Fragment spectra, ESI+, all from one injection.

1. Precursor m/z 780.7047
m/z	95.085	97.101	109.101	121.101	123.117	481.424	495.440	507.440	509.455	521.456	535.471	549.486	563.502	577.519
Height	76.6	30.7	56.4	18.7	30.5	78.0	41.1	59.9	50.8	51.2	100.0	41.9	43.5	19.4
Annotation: Level 3: TG 45:1 | C48H90O6 | [M+NH4]+. Sum composition; the individual chains are not resolved. Retention 69.1 min.
Peaks:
- 577.519 C37H69O4+
- 563.502 C36H67O4+
- 549.486 C35H65O4+
- 535.471 C34H63O4+
- 521.456 C33H61O4+
- 509.455 C32H61O4+
- 507.440 C32H59O4+
- 495.440 C31H59O4+
- 481.424 C30H57O4+
- 123.117 C9H15+
- 121.101 C9H13+
- 109.101 C8H13+
- 97.101 C7H13+
- 95.085 C7H11+

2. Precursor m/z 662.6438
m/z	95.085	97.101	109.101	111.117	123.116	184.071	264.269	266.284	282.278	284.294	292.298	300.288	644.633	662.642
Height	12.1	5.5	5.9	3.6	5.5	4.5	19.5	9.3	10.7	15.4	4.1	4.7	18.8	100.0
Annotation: Fragments are those of a ceramide. Mass fits Cer 18:1;O2/25:1, C43H83NO3, as [M+H]+. Retention 65.0 min.
Peaks:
- 662.642 precursor
- 644.633 C43H82NO2+ (loss of H2O)
- 300.288 C18H38NO2+
- 292.298 C20H38N+
- 284.294 C18H38NO+
- 282.278 C18H36NO+
- 266.284 C18H36N+
- 264.269 C18H34N+
- 123.116 C9H15+
- 111.117 C8H15+
- 109.101 C8H13+
- 97.101 C7H13+
- 95.085 C7H11+

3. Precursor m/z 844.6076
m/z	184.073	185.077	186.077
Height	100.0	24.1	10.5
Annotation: Likely formula C46H86NO10P ([M+H]+, ion C46H87NO10P+). Likely class: Glycerophospholipids. Estimated probability 0.97. Retention 64.5 min.
Peaks:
- 184.073 C5H15NO4P+

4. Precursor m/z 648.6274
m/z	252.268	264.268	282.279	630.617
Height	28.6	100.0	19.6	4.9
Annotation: Fragments are those of a ceramide. Mass fits Cer 18:1;O2/24:1, C42H81NO3, as [M+H]+. Retention 65.2 min.
Peaks:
- 630.617 C42H80NO2+ (loss of H2O)
- 282.279 C18H36NO+
- 264.268 C18H34N+
- 252.268 C17H34N+

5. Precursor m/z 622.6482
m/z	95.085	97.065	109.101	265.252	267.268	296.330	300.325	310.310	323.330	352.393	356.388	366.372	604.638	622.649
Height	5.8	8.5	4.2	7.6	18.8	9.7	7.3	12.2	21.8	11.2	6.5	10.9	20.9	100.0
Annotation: Ion formula C41H84NO2+; adduct and structure open. Estimated probability 0.99. Retention 66.3 min.
Peaks:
- 622.649 precursor
- 604.638 C41H82NO+ (loss of H2O)
- 366.372 C24H48NO+
- 356.388 C23H50NO+
- 352.393 C24H50N+
- 323.330 C22H43O+
- 310.310 C20H40NO+
- 300.325 C19H42NO+
- 296.330 C20H42N+
- 267.268 C18H35O+
- 265.252 C18H33O+
- 109.101 C8H13+
- 97.065 C6H9O+
- 95.085 C7H11+

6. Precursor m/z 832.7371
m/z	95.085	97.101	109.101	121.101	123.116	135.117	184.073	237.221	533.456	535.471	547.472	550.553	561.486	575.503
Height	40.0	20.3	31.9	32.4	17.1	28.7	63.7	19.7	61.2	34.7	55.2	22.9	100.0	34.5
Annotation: The ion is best explained as C52H98NO6+. Retention 69.3 min.
Peaks:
- 575.503 C37H67O4+
- 561.486 C36H65O4+
- 550.553 C36H72NO2+
- 547.472 C35H63O4+
- 535.471 C34H63O4+
- 533.456 C34H61O4+
- 237.221 C16H29O+
- 184.073 C9H12O4+•
- 135.117 C10H15+
- 123.116 C9H15+
- 121.101 C9H13+
- 109.101 C8H13+
- 97.101 C7H13+
- 95.085 C7H11+

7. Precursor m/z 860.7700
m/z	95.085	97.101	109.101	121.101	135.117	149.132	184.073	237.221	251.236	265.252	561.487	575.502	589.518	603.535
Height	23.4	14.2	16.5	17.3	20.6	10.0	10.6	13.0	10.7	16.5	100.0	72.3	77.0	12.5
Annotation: [M+NH4]+ of TG 51:3, C54H98O6 (rule-based lipid annotation). Retention 70.0 min.
Peaks:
- 603.535 C39H71O4+
- 589.518 C38H69O4+
- 575.502 C37H67O4+
- 561.487 C36H65O4+
- 265.252 C18H33O+
- 251.236 C17H31O+
- 237.221 C16H29O+
- 149.132 C11H17+
- 135.117 C10H15+
- 121.101 C9H13+
- 109.101 C8H13+
- 97.101 C7H13+
- 95.085 C7H11+

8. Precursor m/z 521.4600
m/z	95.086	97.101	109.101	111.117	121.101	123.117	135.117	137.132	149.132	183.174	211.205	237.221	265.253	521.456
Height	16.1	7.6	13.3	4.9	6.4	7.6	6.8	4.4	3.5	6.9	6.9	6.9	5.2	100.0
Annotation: Likely formula C33H62O5 ([M+H-H2O]+, ion C33H61O4+). Likely class: Glycerolipids. Estimated probability 0.95. Retention 69.6 min.
Peaks:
- 521.456 precursor
- 265.253 C18H33O+
- 237.221 C16H29O+
- 211.205 C14H27O+
- 183.174 C12H23O+
- 149.132 C11H17+
- 137.132 C10H17+
- 135.117 C10H15+
- 123.117 C9H15+
- 121.101 C9H13+
- 111.117 C8H15+
- 109.101 C8H13+
- 97.101 C7H13+
- 95.086 C7H11+

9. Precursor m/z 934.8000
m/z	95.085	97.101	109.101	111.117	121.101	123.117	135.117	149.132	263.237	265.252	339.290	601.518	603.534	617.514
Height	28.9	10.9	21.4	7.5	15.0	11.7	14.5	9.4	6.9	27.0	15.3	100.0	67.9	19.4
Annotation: Likely formula C57H104O8 ([M+NH4]+, ion C57H108NO8+). Estimated probability 0.94. Retention 66.8 min.
Peaks:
- 617.514 C39H69O5+
- 603.534 C39H71O4+
- 601.518 C39H69O4+
- 339.290 C21H39O3+
- 265.252 C18H33O+
- 263.237 C18H31O+
- 149.132 C11H17+
- 135.117 C10H15+
- 123.117 C9H15+
- 121.101 C9H13+
- 111.117 C8H15+
- 109.101 C8H13+
- 97.101 C7H13+
- 95.085 C7H11+

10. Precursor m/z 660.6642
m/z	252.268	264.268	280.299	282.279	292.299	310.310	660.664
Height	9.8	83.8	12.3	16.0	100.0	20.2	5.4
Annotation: Cer 44:1;O2, C44H87NO3, [M+H-H2O]+; ceramide by its class-specific fragments. Retention 67.2 min.
Peaks:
- 660.664 precursor
- 310.310 C20H40NO+
- 292.299 C20H38N+
- 282.279 C18H36NO+
- 280.299 C19H38N+
- 264.268 C18H34N+
- 252.268 C17H34N+

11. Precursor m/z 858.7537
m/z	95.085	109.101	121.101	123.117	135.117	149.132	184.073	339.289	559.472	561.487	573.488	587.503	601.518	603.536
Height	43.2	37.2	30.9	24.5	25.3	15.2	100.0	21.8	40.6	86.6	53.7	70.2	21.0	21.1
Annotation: Level 3: TG 51:4 | C54H96O6 | [M+NH4]+. Sum composition; the individual chains are not resolved. Retention 69.5 min.
Peaks:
- 603.536 C39H71O4+
- 601.518 C39H69O4+
- 587.503 C38H67O4+
- 573.488 C37H65O4+
- 561.487 C36H65O4+
- 559.472 C36H63O4+
- 339.289 C21H39O3+
- 149.132 C11H17+
- 135.117 C10H15+
- 123.117 C9H15+
- 121.101 C9H13+
- 109.101 C8H13+
- 95.085 C7H11+

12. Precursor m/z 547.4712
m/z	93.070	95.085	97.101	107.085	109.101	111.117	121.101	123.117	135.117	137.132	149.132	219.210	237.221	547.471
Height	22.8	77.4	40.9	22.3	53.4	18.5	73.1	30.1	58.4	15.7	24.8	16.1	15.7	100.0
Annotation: Likely formula C35H64O5 ([M+H-H2O]+, ion C35H63O4+). Likely class: Glycerolipids. Estimated probability 0.92. Retention 70.0 min.
Peaks:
- 547.471 precursor
- 237.221 C16H29O+
- 219.210 C16H27+
- 149.132 C11H17+
- 137.132 C10H17+
- 135.117 C10H15+
- 123.117 C9H15+
- 121.101 C9H13+
- 111.117 C8H15+
- 109.101 C8H13+
- 107.085 C8H11+
- 97.101 C7H13+
- 95.085 C7H11+
- 93.070 C7H9+

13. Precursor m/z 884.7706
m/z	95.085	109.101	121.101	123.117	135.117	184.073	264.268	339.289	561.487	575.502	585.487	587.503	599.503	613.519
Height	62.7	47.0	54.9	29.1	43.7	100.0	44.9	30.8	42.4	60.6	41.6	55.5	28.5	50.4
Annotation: The ion is best explained as C56H102NO6+. Retention 69.9 min.
Peaks:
- 613.519 C40H69O4+
- 599.503 C39H67O4+
- 587.503 C38H67O4+
- 585.487 C38H65O4+
- 575.502 C37H67O4+
- 561.487 C36H65O4+
- 339.289 C21H39O3+
- 264.268 C18H34N+
- 184.073 C9H12O4+•
- 135.117 C10H15+
- 123.117 C9H15+
- 121.101 C9H13+
- 109.101 C8H13+
- 95.085 C7H11+

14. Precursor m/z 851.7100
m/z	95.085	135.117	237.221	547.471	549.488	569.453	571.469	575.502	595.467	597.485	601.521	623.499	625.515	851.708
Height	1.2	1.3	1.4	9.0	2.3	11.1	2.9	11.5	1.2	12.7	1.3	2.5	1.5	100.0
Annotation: Likely formula C53H96O6 ([M+Na]+, ion C53H96NaO6+). Likely class: Glycerolipids. Estimated probability 0.97. Retention 69.8 min.
Peaks:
- 851.708 precursor
- 623.499 C39H68NaO4+
- 601.521 C39H69O4+
- 595.467 C37H64NaO4+
- 237.221 C16H29O+
- 135.117 C10H15+
- 95.085 C7H11+

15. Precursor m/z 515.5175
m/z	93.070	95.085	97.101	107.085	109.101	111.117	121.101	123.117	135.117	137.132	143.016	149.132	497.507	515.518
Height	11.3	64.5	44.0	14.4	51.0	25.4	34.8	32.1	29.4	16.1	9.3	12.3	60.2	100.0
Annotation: Ion formula probably C36H67O+. Estimated probability 0.79. Retention 67.8 min.
Peaks:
- 515.518 precursor
- 497.507 C36H65+ (loss of H2O)
- 149.132 C11H17+
- 137.132 C10H17+
- 135.117 C10H15+
- 123.117 C9H15+
- 121.101 C9H13+
- 111.117 C8H15+
- 109.101 C8H13+
- 107.085 C8H11+
- 97.101 C7H13+
- 95.085 C7H11+
- 93.070 C7H9+

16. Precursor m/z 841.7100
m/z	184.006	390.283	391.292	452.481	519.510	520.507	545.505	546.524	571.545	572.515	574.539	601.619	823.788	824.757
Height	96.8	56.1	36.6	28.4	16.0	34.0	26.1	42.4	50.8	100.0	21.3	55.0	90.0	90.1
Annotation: Unassigned. Retention 68.3 min.

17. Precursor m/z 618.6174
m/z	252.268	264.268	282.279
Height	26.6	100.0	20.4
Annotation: Ion formula C41H80NO2+; adduct and structure open. Likely class: Sphingolipids. Estimated probability 1.00. Retention 65.1 min.
Peaks:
- 282.279 C18H36NO+
- 264.268 C18H34N+
- 252.268 C17H34N+

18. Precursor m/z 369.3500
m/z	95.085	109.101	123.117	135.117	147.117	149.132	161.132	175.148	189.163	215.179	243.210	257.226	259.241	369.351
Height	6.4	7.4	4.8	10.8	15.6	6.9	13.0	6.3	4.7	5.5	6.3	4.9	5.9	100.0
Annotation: Ion formula C27H45+; adduct and structure open. Likely class: Steroids and steroid derivatives. Estimated probability 1.00. Retention 69.0 min.
Peaks:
- 369.351 precursor
- 259.241 C19H31+
- 257.226 C19H29+
- 243.210 C18H27+
- 215.179 C16H23+
- 189.163 C14H21+
- 175.148 C13H19+
- 161.132 C12H17+
- 149.132 C11H17+
- 147.117 C11H15+
- 135.117 C10H15+
- 123.117 C9H15+
- 109.101 C8H13+
- 95.085 C7H11+

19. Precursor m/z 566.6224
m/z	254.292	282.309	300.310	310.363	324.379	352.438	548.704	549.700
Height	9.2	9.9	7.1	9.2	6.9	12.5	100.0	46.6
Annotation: Not annotated. Retention 69.9 min.

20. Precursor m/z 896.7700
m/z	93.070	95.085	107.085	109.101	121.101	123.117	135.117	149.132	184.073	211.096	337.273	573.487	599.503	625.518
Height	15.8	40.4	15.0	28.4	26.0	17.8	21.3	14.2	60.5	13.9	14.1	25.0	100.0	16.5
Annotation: [M+NH4]+ of TG 54:6, C57H98O6 (rule-based lipid annotation). Retention 69.4 min.
Peaks:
- 625.518 C41H69O4+
- 599.503 C39H67O4+
- 573.487 C37H65O4+
- 337.273 C21H37O3+
- 211.096 C11H15O4+
- 149.132 C11H17+
- 135.117 C10H15+
- 123.117 C9H15+
- 121.101 C9H13+
- 109.101 C8H13+
- 107.085 C8H11+
- 95.085 C7H11+
- 93.070 C7H9+

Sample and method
Organism or sample type: Homo sapiens
MS platform: LTQ Orbitrap Velos
Preparation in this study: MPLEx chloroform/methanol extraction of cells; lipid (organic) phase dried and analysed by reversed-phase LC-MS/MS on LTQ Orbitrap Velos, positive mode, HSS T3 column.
Sample metadata: method: lipidomics, positive mode, LC-MS/MS, LTQ Orbitrap Velos; material: primary human airway epithelial cells; treatment: icMERS-CoV infection; extract: MPLEx chloroform/methanol, lipid phase; time: 0 h
Project: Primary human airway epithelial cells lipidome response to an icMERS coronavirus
